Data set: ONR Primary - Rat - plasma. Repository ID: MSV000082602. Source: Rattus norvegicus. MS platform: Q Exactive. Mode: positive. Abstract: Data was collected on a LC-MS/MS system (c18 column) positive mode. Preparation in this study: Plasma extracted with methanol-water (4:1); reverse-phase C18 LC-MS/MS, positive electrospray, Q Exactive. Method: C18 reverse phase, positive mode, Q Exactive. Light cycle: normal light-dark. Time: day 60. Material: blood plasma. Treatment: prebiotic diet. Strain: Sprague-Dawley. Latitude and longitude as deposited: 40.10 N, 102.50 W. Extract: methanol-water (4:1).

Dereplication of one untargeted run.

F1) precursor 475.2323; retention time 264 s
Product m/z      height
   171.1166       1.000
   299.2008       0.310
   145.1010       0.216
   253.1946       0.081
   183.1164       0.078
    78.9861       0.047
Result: Assigned ions: 299.2008 C20H27O2+, 253.1946 C19H25+, 171.1166 C13H15+, 145.1010 C11H13+. Likely formula C26H34O8 ([M+H]+, ion C26H35O8+).

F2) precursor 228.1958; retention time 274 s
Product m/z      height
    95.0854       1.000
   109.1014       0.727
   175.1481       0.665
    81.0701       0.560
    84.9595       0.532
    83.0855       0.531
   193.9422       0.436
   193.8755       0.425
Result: Fragment formulas: 109.1014 C8H13+, 95.0854 C7H11+. The ion is C13H26NO2+.

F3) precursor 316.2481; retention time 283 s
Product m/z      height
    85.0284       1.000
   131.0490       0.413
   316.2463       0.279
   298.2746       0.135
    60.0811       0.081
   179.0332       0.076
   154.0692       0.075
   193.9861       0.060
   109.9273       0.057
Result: Main product ions: 131.0490 C9H7O+, 85.0284 C4H5O2+, 60.0811 C3H10N+. The ion is C17H34NO4+.

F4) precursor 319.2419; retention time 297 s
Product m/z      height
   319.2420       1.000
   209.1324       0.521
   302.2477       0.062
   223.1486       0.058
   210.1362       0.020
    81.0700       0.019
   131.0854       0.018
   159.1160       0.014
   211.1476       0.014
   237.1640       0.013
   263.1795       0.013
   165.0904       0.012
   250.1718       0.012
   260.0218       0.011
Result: Peaks explained: 223.1486 C17H19+, 209.1324 C16H17+. Tentative composition C24H31+.

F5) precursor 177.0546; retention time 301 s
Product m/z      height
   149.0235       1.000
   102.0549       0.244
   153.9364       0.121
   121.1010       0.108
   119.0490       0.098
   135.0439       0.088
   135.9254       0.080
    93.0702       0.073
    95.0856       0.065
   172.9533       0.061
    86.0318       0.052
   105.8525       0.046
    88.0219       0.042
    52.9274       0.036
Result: Assigned ions: 149.0235 C8H5O3+, 119.0490 C8H7O+. The ion is C10H9O3+.
Structure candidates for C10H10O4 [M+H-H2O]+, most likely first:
- Monoethyl phthalate, CCOC(=O)c1ccccc1C(=O)O (0.26)
- not listed (0.74)
